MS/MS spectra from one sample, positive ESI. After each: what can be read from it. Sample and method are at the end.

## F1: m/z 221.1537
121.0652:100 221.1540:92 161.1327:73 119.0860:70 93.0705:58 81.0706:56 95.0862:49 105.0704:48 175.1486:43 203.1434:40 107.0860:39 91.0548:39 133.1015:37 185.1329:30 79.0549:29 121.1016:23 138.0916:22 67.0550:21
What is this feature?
Ion formula C14H21O2+; adduct and structure open. Estimated probability 1.00. RT = 11.8 min.
Peaks:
  221.1540 C14H21O2+ (precursor)
  203.1434 C14H19O+ (loss of H2O)
  185.1329 C14H17+ (loss of 2 H2O)
  175.1486 C13H19+ (loss of CH2O2)
  161.1327 C12H17+ (loss of C2H4O2)
  133.1015 C10H13+ (loss of C4H8O2)
  121.1016 C9H13+ (loss of C5H8O2)
  121.0652 C8H9O+ (loss of C6H12O)
  119.0860 C9H11+ (loss of C5H10O2)
  107.0860 C8H11+ (loss of C6H10O2)
  105.0704 C8H9+ (loss of C6H12O2)
  95.0862 C7H11+ (loss of C7H10O2)
  93.0705 C7H9+ (loss of C7H12O2)
  91.0548 C7H7+ (loss of C7H14O2)
  81.0706 C6H9+ (loss of C8H12O2)
  79.0549 C6H7+ (loss of C8H14O2)
  67.0550 C5H7+ (loss of C9H14O2)

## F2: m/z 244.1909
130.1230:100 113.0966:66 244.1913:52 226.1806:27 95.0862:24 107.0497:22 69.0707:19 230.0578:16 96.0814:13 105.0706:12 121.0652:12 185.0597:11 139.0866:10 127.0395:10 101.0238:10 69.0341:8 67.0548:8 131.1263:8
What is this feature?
Likely formula C13H25NO3 ([M+H]+, ion C13H26NO3+). Estimated probability 0.96. RT = 12.0 min.
Structure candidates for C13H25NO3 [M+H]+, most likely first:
  6-hydroxy-N-(6-oxoheptyl)hexanamide, CC(=O)CCCCCNC(=O)CCCCCO (26%)
  something else (74%)
Peaks:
  244.1913 C13H26NO3+ (precursor)
  226.1806 C13H24NO2+ (loss of H2O)
  130.1230 C7H16NO+ (loss of C6H10O2)
  127.0395 C6H7O3+ (loss of C7H19N)
  121.0652 C8H9O+ (loss of C5H17NO2)
  113.0966 C7H13O+ (loss of C6H13NO2)
  107.0497 C7H7O+ (loss of C6H19NO2)
  105.0706 C8H9+ (loss of C5H17NO3)
  101.0238 C4H5O3+ (loss of C9H21N)
  96.0814 C6H10N+ (loss of C7H16O3)
  95.0862 C7H11+ (loss of C6H15NO3)
  69.0707 C5H9+ (loss of C8H17NO3)
  69.0341 C4H5O+ (loss of C9H21NO2)
  67.0548 C5H7+ (loss of C8H19NO3)

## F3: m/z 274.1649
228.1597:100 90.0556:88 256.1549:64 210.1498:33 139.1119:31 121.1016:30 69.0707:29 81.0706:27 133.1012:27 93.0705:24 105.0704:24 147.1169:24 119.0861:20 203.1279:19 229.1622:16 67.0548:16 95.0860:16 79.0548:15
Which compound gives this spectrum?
Likely formula C13H23NO5 ([M+H]+, ion C13H24NO5+). Estimated probability 0.99. RT = 11.4 min.
Structure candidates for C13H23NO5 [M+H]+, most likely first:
  10-(1-carboxyethylamino)-10-oxodecanoic acid, CC(NC(=O)CCCCCCCCC(=O)O)C(=O)O (in silico) (21%)
  something else (79%)
Peaks:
  256.1549 C13H22NO4+ (loss of H2O)
  228.1597 C12H22NO3+ (loss of CH2O2)
  210.1498 C12H20NO2+ (loss of CH2O2 + H2O)
  203.1279 C10H19O4+ (loss of C3H5NO)
  147.1169 C11H15+ (loss of C2H9NO5)
  139.1119 C9H15O+ (loss of C4H9NO4)
  133.1012 C10H13+ (loss of C3H11NO5)
  121.1016 C9H13+ (loss of C4H11NO5)
  119.0861 C9H11+ (loss of C4H13NO5)
  105.0704 C8H9+ (loss of C5H15NO5)
  95.0860 C7H11+ (loss of C6H13NO5)
  93.0705 C7H9+ (loss of C6H15NO5)
  90.0556 C3H8NO2+ (loss of C10H16O3)
  81.0706 C6H9+ (loss of C7H15NO5)
  79.0548 C6H7+ (loss of C7H17NO5)
  69.0707 C5H9+
  67.0548 C5H7+

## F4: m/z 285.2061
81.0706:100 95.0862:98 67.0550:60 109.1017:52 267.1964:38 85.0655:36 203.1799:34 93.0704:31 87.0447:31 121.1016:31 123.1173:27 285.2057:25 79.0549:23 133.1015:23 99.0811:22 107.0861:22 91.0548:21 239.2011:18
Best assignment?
Ion formula C16H29O4+; adduct and structure open. Estimated probability 0.99. RT = 11.7 min.
Peaks:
  285.2057 C16H29O4+ (precursor)
  267.1964 C16H27O3+ (loss of H2O)
  239.2011 C15H27O2+ (loss of CH2O2)
  203.1799 C15H23+ (loss of CH6O4)
  133.1015 C10H13+ (loss of C6H16O4)
  123.1173 C9H15+ (loss of C7H14O4)
  121.1016 C9H13+ (loss of C7H16O4)
  109.1017 C8H13+ (loss of C8H16O4)
  107.0861 C8H11+ (loss of C8H18O4)
  99.0811 C6H11O+ (loss of C10H18O3)
  95.0862 C7H11+ (loss of C9H18O4)
  93.0704 C7H9+ (loss of C9H20O4)
  91.0548 C7H7+ (loss of C9H22O4)
  87.0447 C4H7O2+ (loss of C12H22O2)
  85.0655 C5H9O+
  81.0706 C6H9+
  79.0549 C6H7+
  67.0550 C5H7+

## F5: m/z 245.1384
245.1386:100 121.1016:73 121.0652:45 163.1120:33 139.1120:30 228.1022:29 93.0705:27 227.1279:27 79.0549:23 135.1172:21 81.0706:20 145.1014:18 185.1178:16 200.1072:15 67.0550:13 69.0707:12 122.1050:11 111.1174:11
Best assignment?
Likely formula C12H20O5 ([M+H]+, ion C12H21O5+). Estimated probability 0.92. RT = 11.3 min.
Structure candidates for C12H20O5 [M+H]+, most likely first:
  Pandangolide 1a, CC1CCCCCC(O)C(=O)C(O)CC(=O)O1 (9%)
  6-[5-(carboxymethyl)oxolan-2-yl]hexanoic acid, O=C(O)CCCCCC1CCC(CC(=O)O)O1 (5%)
  O=C(O)CCCCCCCC1OC(=O)CC1O (3%)
  something else (83%)
Peaks:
  245.1386 C12H21O5+ (precursor)
  227.1279 C12H19O4+ (loss of H2O)
  185.1178 C10H17O3+ (loss of C2H4O2)
  163.1120 C11H15O+ (loss of CH6O4)
  145.1014 C11H13+ (loss of CH8O5)
  139.1120 C9H15O+ (loss of C3H6O4)
  135.1172 C10H15+ (loss of C2H6O5)
  121.1016 C9H13+ (loss of C3H8O5)
  121.0652 C8H9O+ (loss of C4H12O4)
  111.1174 C8H15+ (loss of C4H6O5)
  93.0705 C7H9+ (loss of C5H12O5)
  81.0706 C6H9+ (loss of C6H12O5)
  79.0549 C6H7+ (loss of C6H14O5)
  69.0707 C5H9+ (loss of C7H12O5)
  67.0550 C5H7+ (loss of C7H14O5)

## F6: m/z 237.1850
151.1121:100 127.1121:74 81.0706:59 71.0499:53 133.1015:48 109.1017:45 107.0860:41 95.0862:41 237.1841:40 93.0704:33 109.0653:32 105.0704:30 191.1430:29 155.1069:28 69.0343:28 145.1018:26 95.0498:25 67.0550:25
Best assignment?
Ion formula C15H25O2+; adduct and structure open. Estimated probability 1.00. RT = 11.7 min.
Peaks:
  237.1841 C15H25O2+ (precursor)
  191.1430 C13H19O+ (loss of C2H6O)
  155.1069 C9H15O2+ (loss of C6H10)
  151.1121 C10H15O+ (loss of C5H10O)
  133.1015 C10H13+ (loss of C5H12O2)
  127.1121 C8H15O+ (loss of C7H10O)
  109.1017 C8H13+ (loss of C7H12O2)
  109.0653 C7H9O+ (loss of C8H16O)
  107.0860 C8H11+ (loss of C7H14O2)
  105.0704 C8H9+ (loss of C7H16O2)
  95.0862 C7H11+ (loss of C8H14O2)
  95.0498 C6H7O+ (loss of C9H18O)
  93.0704 C7H9+ (loss of C8H16O2)
  81.0706 C6H9+ (loss of C9H16O2)
  71.0499 C4H7O+ (loss of C11H18O)
  69.0343 C4H5O+ (loss of C11H20O)
  67.0550 C5H7+ (loss of C10H18O2)

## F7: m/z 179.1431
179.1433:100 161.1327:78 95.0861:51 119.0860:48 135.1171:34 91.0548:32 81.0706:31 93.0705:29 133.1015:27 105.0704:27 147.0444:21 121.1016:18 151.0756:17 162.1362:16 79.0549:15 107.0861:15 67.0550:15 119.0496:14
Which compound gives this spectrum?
Ion formula C12H19O+; adduct and structure open. Estimated probability 1.00. RT = 11.3 min.
Peaks:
  179.1433 C12H19O+ (precursor)
  161.1327 C12H17+ (loss of H2O)
  135.1171 C10H15+ (loss of C2H4O)
  133.1015 C10H13+ (loss of C2H6O)
  121.1016 C9H13+ (loss of C3H6O)
  119.0860 C9H11+ (loss of C3H8O)
  107.0861 C8H11+ (loss of C4H8O)
  105.0704 C8H9+ (loss of C4H10O)
  95.0861 C7H11+ (loss of C5H8O)
  93.0705 C7H9+ (loss of C5H10O)
  91.0548 C7H7+ (loss of C5H12O)
  81.0706 C6H9+ (loss of C6H10O)
  79.0549 C6H7+ (loss of C6H12O)
  67.0550 C5H7+ (loss of C7H12O)

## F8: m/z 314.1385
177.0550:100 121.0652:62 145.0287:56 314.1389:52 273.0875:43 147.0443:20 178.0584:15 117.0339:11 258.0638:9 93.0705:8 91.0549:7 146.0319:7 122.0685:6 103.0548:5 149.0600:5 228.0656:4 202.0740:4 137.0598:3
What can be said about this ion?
C18H19NO4, [M+H]+: feruloyltyramine or an isomer (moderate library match). COc1cc(C=CC(=O)NCCc2ccc(O)cc2)ccc1O. Compound class: Phenols. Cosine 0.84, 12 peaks. RT = 11.7 min.
Peaks:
  314.1389 C18H20NO4+ (precursor)
  177.0550 C10H9O3+ (loss of C8H11NO)
  149.0600 C9H9O2+ (loss of C9H11NO2)
  145.0287 C9H5O2+ (loss of C9H15NO2)
  121.0652 C8H9O+ (loss of C10H11NO3)
  117.0339 C8H5O+ (loss of C10H15NO3)
  103.0548 C8H7+
  93.0705 C7H9+
  91.0549 C7H7+

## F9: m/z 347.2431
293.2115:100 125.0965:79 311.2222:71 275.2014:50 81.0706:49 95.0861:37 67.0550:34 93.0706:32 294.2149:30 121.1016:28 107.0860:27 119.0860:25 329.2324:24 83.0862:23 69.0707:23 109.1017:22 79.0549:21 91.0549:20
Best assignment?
Likely formula C18H34O6 ([M+H]+, ion C18H35O6+). Estimated probability 0.96. RT = 12.0 min.
Peaks:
  311.2222 C18H31O4+ (loss of 2 H2O)
  293.2115 C18H29O3+ (loss of 3 H2O)
  275.2014 C18H27O2+ (loss of H8O4)
  125.0965 C8H13O+
  121.1016 C9H13+
  119.0860 C9H11+
  109.1017 C8H13+
  107.0860 C8H11+
  95.0861 C7H11+
  93.0706 C7H9+
  91.0549 C7H7+
  83.0862 C6H11+
  81.0706 C6H9+
  79.0549 C6H7+
  69.0707 C5H9+
  67.0550 C5H7+

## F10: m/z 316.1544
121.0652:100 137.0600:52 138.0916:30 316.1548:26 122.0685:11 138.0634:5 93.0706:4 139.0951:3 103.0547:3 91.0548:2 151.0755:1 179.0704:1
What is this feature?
Ion formula C18H22NO4+; adduct and structure open. Likely class: Phenols. Estimated probability 1.00. RT = 11.2 min.
Peaks:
  316.1548 C18H22NO4+ (precursor)
  138.0916 C8H12NO+ (loss of C10H10O3)
  137.0600 C8H9O2+ (loss of C10H13NO2)
  121.0652 C8H9O+ (loss of C10H13NO3)

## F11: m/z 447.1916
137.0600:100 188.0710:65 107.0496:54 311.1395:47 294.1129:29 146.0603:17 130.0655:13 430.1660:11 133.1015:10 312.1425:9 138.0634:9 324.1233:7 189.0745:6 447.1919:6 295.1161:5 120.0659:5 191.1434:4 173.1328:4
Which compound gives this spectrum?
Likely formula C26H26N2O5 ([M+H]+, ion C26H27N2O5+). Estimated probability 0.97. RT = 11.3 min.
Peaks:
  447.1919 C26H27N2O5+ (precursor)
  430.1660 C26H24NO5+ (loss of NH3)
  311.1395 C18H19N2O3+ (loss of C8H8O2)
  294.1129 C18H16NO3+ (loss of C8H11NO2)
  191.1434 C13H19O+
  188.0710 C11H10NO2+
  173.1328 C13H17+
  146.0603 C9H8NO+
  137.0600 C8H9O2+
  133.1015 C10H13+
  130.0655 C9H8N+
  120.0659 C4H10NO3+
  107.0496 C7H7O+

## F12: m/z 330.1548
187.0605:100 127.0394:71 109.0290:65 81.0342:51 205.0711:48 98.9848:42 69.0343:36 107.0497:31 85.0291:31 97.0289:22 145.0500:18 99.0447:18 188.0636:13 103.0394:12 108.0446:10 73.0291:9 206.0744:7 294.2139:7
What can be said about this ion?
Likely formula C15H20O7 ([M+NH4]+, ion C15H24NO7+). Estimated probability 0.99. RT = 11.8 min.
Peaks:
  205.0711 C8H13O6+ (loss of C7H11NO)
  187.0605 C8H11O5+ (loss of C7H13NO2)
  145.0500 C6H9O4+ (loss of C9H15NO3)
  127.0394 C6H7O3+
  109.0290 C6H5O2+
  107.0497 C7H7O+
  103.0394 C4H7O3+
  99.0447 C5H7O2+
  97.0289 C5H5O2+
  85.0291 C4H5O2+
  81.0342 C5H5O+
  73.0291 C3H5O2+
  69.0343 C4H5O+

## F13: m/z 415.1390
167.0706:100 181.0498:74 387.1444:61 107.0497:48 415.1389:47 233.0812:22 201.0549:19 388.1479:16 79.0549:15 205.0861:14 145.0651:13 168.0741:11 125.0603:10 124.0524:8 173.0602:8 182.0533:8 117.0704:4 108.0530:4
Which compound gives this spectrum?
Ion formula C22H23O8+; adduct and structure open. Estimated probability 0.99. RT = 12.0 min.
Structure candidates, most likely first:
  COc1cc(C=C(C=O)C(C=O)=Cc2cc(OC)c(O)c(OC)c2)cc(OC)c1O as [M+H]+ (19%)
  C=C(C(=O)c1cc(OC)c(O)c(OC)c1)C(CO)C(=O)c1cc(OC)c(O)c(OC)c1 as [M+H-H2O]+ (7%)
  COc1cc(C2OC(=O)C3C(c4cc(OC)c(O)c(OC)c4)OCC23)cc(OC)c1O as [M+H-H2O]+ (in silico) (4%)
  something else (70%)
Peaks:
  415.1389 C22H23O8+ (precursor)
  387.1444 C21H23O7+ (loss of CO)
  233.0812 C13H13O4+ (loss of C9H10O4)
  205.0861 C12H13O3+
  201.0549 C12H9O3+
  181.0498 C9H9O4+
  173.0602 C11H9O2+
  167.0706 C9H11O3+
  145.0651 C10H9O+
  125.0603 C7H9O2+
  117.0704 C9H9+
  107.0497 C7H7O+
  79.0549 C6H7+

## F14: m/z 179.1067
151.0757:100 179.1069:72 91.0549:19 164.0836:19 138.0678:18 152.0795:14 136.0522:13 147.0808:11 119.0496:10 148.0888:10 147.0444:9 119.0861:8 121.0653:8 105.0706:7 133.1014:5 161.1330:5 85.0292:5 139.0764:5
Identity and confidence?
Likely formula C11H14O2 ([M+H]+, ion C11H15O2+). Estimated probability 0.73. RT = 11.4 min.
Structure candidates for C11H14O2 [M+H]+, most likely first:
  Methyl isoeugenol, CC=Cc1ccc(OC)c(OC)c1 (37%)
  something else (63%)
Peaks:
  179.1069 C11H15O2+ (precursor)
  164.0836 C10H12O2+•
  151.0757 C9H11O2+ (loss of C2H4)
  147.0808 C10H11O+ (loss of CH4O)
  139.0764 C8H11O2+ (loss of C3H4)
  138.0678 C8H10O2+•
  136.0522 C8H8O2+•
  133.1014 C10H13+ (loss of CH2O2)
  121.0653 C8H9O+ (loss of C3H6O)
  119.0861 C9H11+ (loss of C2H4O2)
  119.0496 C8H7O+ (loss of C3H8O)
  105.0706 C8H9+ (loss of C3H6O2)
  91.0549 C7H7+ (loss of C4H8O2)
  85.0292 C4H5O2+ (loss of C7H10)

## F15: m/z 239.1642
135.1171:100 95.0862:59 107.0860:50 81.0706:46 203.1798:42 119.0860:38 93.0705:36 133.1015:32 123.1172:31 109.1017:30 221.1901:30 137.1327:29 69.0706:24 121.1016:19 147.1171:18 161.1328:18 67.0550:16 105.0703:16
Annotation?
Likely formula C14H22O3 ([M+H]+, ion C14H23O3+). Estimated probability 0.74. RT = 11.5 min.
Peaks:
  161.1328 C12H17+ (loss of C2H6O3)
  147.1171 C11H15+ (loss of C3H8O3)
  137.1327 C10H17+ (loss of C4H6O3)
  135.1171 C10H15+ (loss of C4H8O3)
  133.1015 C10H13+ (loss of C4H10O3)
  123.1172 C9H15+ (loss of C5H8O3)
  121.1016 C9H13+ (loss of C5H10O3)
  119.0860 C9H11+ (loss of C5H12O3)
  109.1017 C8H13+ (loss of C6H10O3)
  107.0860 C8H11+ (loss of C6H12O3)
  105.0703 C8H9+ (loss of C6H14O3)
  95.0862 C7H11+ (loss of C7H12O3)
  93.0705 C7H9+ (loss of C7H14O3)
  81.0706 C6H9+ (loss of C8H14O3)
  69.0706 C5H9+ (loss of C9H14O3)
  67.0550 C5H7+ (loss of C9H16O3)

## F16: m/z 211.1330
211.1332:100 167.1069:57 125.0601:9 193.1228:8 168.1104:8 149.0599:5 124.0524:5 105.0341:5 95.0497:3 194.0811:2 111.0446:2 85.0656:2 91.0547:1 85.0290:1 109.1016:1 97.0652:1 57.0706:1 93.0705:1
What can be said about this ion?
Ion formula C12H19O3+; adduct and structure open. Estimated probability 1.00. RT = 11.8 min.
Peaks:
  211.1332 C12H19O3+ (precursor)
  193.1228 C12H17O2+ (loss of H2O)
  167.1069 C10H15O2+ (loss of C2H4O)
  149.0599 C9H9O2+ (loss of C3H10O)
  125.0601 C7H9O2+ (loss of C5H10O)
  105.0341 C7H5O+ (loss of C5H14O2)
  95.0497 C6H7O+ (loss of C6H12O2)

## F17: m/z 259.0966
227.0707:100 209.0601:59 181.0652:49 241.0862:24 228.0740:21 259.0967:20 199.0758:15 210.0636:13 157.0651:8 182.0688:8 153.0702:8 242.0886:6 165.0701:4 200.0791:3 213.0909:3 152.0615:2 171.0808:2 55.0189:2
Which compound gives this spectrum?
Ion formula C15H15O4+; adduct and structure open. Estimated probability 1.00. RT = 11.5 min.
Peaks:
  259.0967 C15H15O4+ (precursor)
  241.0862 C15H13O3+ (loss of H2O)
  227.0707 C14H11O3+ (loss of CH4O)
  209.0601 C14H9O2+ (loss of CH6O2)
  199.0758 C13H11O2+ (loss of C2H4O2)
  181.0652 C13H9O+ (loss of C2H6O3)
  157.0651 C11H9O+ (loss of C4H6O3)
  153.0702 C12H9+ (loss of C3H6O4)

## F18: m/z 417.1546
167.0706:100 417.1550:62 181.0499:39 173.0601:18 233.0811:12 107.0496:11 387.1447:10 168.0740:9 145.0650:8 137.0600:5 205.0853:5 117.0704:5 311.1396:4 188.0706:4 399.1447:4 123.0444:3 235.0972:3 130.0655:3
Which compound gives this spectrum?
Ion formula C22H25O8+; adduct and structure open. Estimated probability 0.99. RT = 11.5 min.
Structure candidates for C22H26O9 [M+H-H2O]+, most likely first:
  Ciwujiatone, COc1cc(C(=O)C2COC(c3cc(OC)c(O)c(OC)c3)C2CO)cc(OC)c1O (34%)
  something else (66%)
Peaks:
  417.1550 C22H25O8+ (precursor)
  387.1447 C21H23O7+ (loss of CH2O)
  233.0811 C13H13O4+ (loss of C9H12O4)
  181.0499 C9H9O4+
  173.0601 C11H9O2+
  167.0706 C9H11O3+
  145.0650 C10H9O+
  137.0600 C8H9O2+
  117.0704 C9H9+
  107.0496 C7H7O+

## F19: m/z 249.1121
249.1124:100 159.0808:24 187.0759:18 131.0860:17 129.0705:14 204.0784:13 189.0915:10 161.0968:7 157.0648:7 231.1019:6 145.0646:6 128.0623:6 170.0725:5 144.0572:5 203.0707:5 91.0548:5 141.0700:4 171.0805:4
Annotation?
Ion formula C14H17O4+; adduct and structure open. Estimated probability 1.00. RT = 11.7 min.
Peaks:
  249.1124 C14H17O4+ (precursor)
  231.1019 C14H15O3+ (loss of H2O)
  204.0784 C12H12O3+•
  203.0707 C12H11O3+ (loss of C2H6O)
  189.0915 C12H13O2+ (loss of C2H4O2)
  187.0759 C12H11O2+ (loss of C2H6O2)
  171.0805 C12H11O+ (loss of C2H6O3)
  170.0725 C12H10O+•
  161.0968 C11H13O+ (loss of C3H4O3)
  159.0808 C11H11O+ (loss of C3H6O3)
  157.0648 C11H9O+ (loss of C3H8O3)
  145.0646 C10H9O+ (loss of C4H8O3)
  144.0572 C10H8O+•
  141.0700 C11H9+ (loss of C3H8O4)
  131.0860 C10H11+ (loss of C4H6O4)
  129.0705 C10H9+ (loss of C4H8O4)
  128.0623 C10H8+•
  91.0548 C7H7+ (loss of C7H10O4)

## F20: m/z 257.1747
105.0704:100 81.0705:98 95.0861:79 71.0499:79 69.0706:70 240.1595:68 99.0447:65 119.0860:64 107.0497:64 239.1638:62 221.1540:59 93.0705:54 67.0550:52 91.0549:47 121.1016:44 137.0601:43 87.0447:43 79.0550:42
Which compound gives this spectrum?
Likely formula C14H24O4 ([M+H]+, ion C14H25O4+). Estimated probability 0.91. RT = 11.3 min.
Peaks:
  221.1540 C14H21O2+ (loss of 2 H2O)
  137.0601 C8H9O2+ (loss of C6H16O2)
  121.1016 C9H13+ (loss of C5H12O4)
  119.0860 C9H11+ (loss of C5H14O4)
  107.0497 C7H7O+ (loss of C7H18O3)
  105.0704 C8H9+ (loss of C6H16O4)
  99.0447 C5H7O2+ (loss of C9H18O2)
  95.0861 C7H11+ (loss of C7H14O4)
  93.0705 C7H9+ (loss of C7H16O4)
  91.0549 C7H7+ (loss of C7H18O4)
  87.0447 C4H7O2+ (loss of C10H18O2)
  81.0705 C6H9+ (loss of C8H16O4)
  79.0550 C6H7+ (loss of C8H18O4)
  71.0499 C4H7O+ (loss of C10H18O3)
  69.0706 C5H9+ (loss of C9H16O4)
  67.0550 C5H7+ (loss of C9H18O4)

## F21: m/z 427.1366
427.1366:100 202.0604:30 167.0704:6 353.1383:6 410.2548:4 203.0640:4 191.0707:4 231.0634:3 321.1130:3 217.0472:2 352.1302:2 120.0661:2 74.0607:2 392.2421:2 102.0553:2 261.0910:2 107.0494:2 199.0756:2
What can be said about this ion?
Likely formula C21H24O8 ([M+Na]+, ion C21H24NaO8+). Estimated probability 0.95. RT = 11.4 min.
Structure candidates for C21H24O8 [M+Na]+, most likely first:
  COc1cc(C=CCO)ccc1OC(CO)C(=O)c1cc(OC)c(O)c(OC)c1 (in silico) (16%)
  Nitidanin, COc1cc(C2Oc3cc(C=CCO)cc(OC)c3OC2CO)cc(OC)c1O (3%)
  something else (81%)
Peaks:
  427.1366 C21H24NaO8+ (precursor)
  353.1383 C19H22NaO5+ (loss of C2H2O3)
  321.1130 C20H17O4+ (loss of CH7NaO4)
  231.0634 C11H12NaO4+ (loss of C10H12O4)
  217.0472 C10H10NaO4+
  202.0604 C10H11NaO3+•
  199.0756 C13H11O2+
  191.0707 C11H11O3+
  167.0704 C9H11O3+
  107.0494 C7H7O+

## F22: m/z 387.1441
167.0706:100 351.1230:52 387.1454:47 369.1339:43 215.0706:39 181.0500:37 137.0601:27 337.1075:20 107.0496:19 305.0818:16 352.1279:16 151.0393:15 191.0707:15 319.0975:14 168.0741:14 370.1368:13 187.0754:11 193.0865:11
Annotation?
Likely formula C21H22O7 ([M+H]+, ion C21H23O7+). Estimated probability 0.94. RT = 11.9 min.
Peaks:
  387.1454 C21H23O7+ (precursor)
  369.1339 C21H21O6+ (loss of H2O)
  337.1075 C20H17O5+ (loss of CH6O2)
  319.0975 C20H15O4+ (loss of CH8O3)
  305.0818 C19H13O4+ (loss of C2H10O3)
  215.0706 C13H11O3+ (loss of C8H12O4)
  193.0865 C11H13O3+ (loss of C10H10O4)
  191.0707 C11H11O3+ (loss of C10H12O4)
  187.0754 C12H11O2+
  181.0500 C9H9O4+
  167.0706 C9H11O3+
  151.0393 C8H7O3+
  137.0601 C8H9O2+
  107.0496 C7H7O+

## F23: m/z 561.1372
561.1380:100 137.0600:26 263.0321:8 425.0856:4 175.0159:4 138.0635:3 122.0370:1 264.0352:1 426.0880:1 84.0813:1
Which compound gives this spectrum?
Unassigned. RT = 11.5 min

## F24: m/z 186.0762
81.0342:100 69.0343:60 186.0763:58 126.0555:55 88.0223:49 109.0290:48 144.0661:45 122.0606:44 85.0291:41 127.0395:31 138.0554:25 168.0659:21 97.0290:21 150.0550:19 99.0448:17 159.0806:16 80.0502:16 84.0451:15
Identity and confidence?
Ion formula C8H12NO4+; adduct and structure open. Estimated probability 1.00. RT = 12.0 min.
Peaks:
  186.0763 C8H12NO4+ (precursor)
  168.0659 C8H10NO3+ (loss of H2O)
  150.0550 C8H8NO2+ (loss of 2 H2O)
  144.0661 C6H10NO3+ (loss of C2H2O)
  138.0554 C7H8NO2+ (loss of CH4O2)
  127.0395 C6H7O3+ (loss of C2H5NO)
  126.0555 C6H8NO2+ (loss of C2H4O2)
  122.0606 C7H8NO+ (loss of CH2O2 + H2O)
  109.0290 C6H5O2+ (loss of C2H7NO2)
  99.0448 C5H7O2+ (loss of C3H5NO2)
  97.0290 C5H5O2+ (loss of C3H7NO2)
  85.0291 C4H5O2+ (loss of C4H7NO2)
  84.0451 C4H6NO+ (loss of C4H6O3)
  81.0342 C5H5O+ (loss of C3H7NO3)
  80.0502 C5H6N+ (loss of C3H6O4)
  69.0343 C4H5O+ (loss of C4H7NO3)

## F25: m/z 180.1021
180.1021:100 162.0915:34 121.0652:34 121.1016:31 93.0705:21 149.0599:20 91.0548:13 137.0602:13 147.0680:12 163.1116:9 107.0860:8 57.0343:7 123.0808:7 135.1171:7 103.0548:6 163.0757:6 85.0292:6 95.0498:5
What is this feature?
Ion formula C10H14NO2+; adduct and structure open. Estimated probability 0.99. RT = 12.0 min.
Peaks:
  180.1021 C10H14NO2+ (precursor)
  163.0757 C10H11O2+ (loss of NH3)
  162.0915 C10H12NO+ (loss of H2O)
  149.0599 C9H9O2+ (loss of CH5N)
  147.0680 C9H9NO+•
  137.0602 C8H9O2+ (loss of C2H5N)
  123.0808 C8H11O+ (loss of C2H3NO)
  121.1016 C9H13+ (loss of CHNO2)
  121.0652 C8H9O+ (loss of C2H5NO)
  107.0860 C8H11+ (loss of C2H3NO2)
  103.0548 C8H7+ (loss of C2H7NO2)
  95.0498 C6H7O+ (loss of C4H7NO)
  93.0705 C7H9+ (loss of C3H5NO2)
  91.0548 C7H7+ (loss of C3H7NO2)
  85.0292 C4H5O2+ (loss of C6H9N)
  57.0343 C3H5O+ (loss of C7H9NO)

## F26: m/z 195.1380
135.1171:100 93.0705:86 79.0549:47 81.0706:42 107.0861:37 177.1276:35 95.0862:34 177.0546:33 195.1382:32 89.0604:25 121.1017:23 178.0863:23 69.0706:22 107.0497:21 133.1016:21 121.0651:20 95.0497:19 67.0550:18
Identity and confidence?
Ion formula C12H19O2+; adduct and structure open. Estimated probability 1.00. RT = 11.3 min.
Peaks:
  195.1382 C12H19O2+ (precursor)
  177.1276 C12H17O+ (loss of H2O)
  135.1171 C10H15+ (loss of C2H4O2)
  133.1016 C10H13+ (loss of C2H6O2)
  121.1017 C9H13+ (loss of C3H6O2)
  121.0651 C8H9O+ (loss of C4H10O)
  107.0861 C8H11+ (loss of C4H8O2)
  107.0497 C7H7O+ (loss of C5H12O)
  95.0862 C7H11+ (loss of C5H8O2)
  95.0497 C6H7O+ (loss of C6H12O)
  93.0705 C7H9+ (loss of C5H10O2)
  81.0706 C6H9+ (loss of C6H10O2)
  79.0549 C6H7+ (loss of C6H12O2)
  69.0706 C5H9+ (loss of C7H10O2)
  67.0550 C5H7+ (loss of C7H12O2)

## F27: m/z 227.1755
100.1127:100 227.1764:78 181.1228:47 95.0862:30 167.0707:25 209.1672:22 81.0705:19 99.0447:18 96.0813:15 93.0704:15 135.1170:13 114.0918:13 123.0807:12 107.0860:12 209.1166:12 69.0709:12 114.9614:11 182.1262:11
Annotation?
Best ion formula, uncertain: C12H23N2O2+. Estimated probability 0.72. RT = 12.0 min.
Peaks:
  227.1764 C12H23N2O2+ (precursor)
  181.1228 C11H17O2+ (loss of CH6N2)
  135.1170 C10H15+ (loss of C2H8N2O2)
  123.0807 C8H11O+ (loss of C4H12N2O)
  114.0918 C6H12NO+ (loss of C6H11NO)
  107.0860 C8H11+ (loss of C4H12N2O2)
  100.1127 C6H14N+ (loss of C6H9NO2)
  99.0447 C5H7O2+ (loss of C7H16N2)
  96.0813 C6H10N+ (loss of C6H13NO2)
  95.0862 C7H11+ (loss of C5H12N2O2)
  93.0704 C7H9+ (loss of C5H14N2O2)
  81.0705 C6H9+ (loss of C6H14N2O2)
  69.0709 C5H9+ (loss of C7H14N2O2)

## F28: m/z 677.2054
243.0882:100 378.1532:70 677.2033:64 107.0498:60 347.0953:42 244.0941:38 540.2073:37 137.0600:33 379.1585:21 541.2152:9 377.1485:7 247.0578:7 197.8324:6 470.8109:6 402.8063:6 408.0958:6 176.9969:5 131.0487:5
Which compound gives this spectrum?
No annotation. RT = 11.5 min

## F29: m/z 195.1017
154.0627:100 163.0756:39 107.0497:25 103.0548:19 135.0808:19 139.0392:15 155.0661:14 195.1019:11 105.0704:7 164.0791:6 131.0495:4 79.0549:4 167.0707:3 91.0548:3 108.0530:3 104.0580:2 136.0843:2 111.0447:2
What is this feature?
[M+H]+, C11H14O3, C=CCc1cc(OC)c(O)c(OC)c1, 4-Allyl-2,6-dimethoxyphenol [level 2]. Class: Benzenoids / Phenols. RT = 11.5 min.
Peaks:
  195.1019 C11H15O3+ (precursor)
  167.0707 C9H11O3+ (loss of C2H4)
  163.0756 C10H11O2+ (loss of CH4O)
  154.0627 C8H10O3+•
  139.0392 C7H7O3+ (loss of C4H8)
  135.0808 C9H11O+ (loss of C2H4O2)
  131.0495 C9H7O+ (loss of C2H8O2)
  111.0447 C6H7O2+ (loss of C5H8O)
  107.0497 C7H7O+ hydroxybenzyl
  105.0704 C8H9+ (loss of C3H6O3)
  103.0548 C8H7+ (loss of C3H8O3)
  91.0548 C7H7+ benzyl/tropylium
  79.0549 C6H7+ (loss of C5H8O3)

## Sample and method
Organism or sample type: Cyrtopodium glutiniferum
MS platform: Q Exactive Plus
Preparation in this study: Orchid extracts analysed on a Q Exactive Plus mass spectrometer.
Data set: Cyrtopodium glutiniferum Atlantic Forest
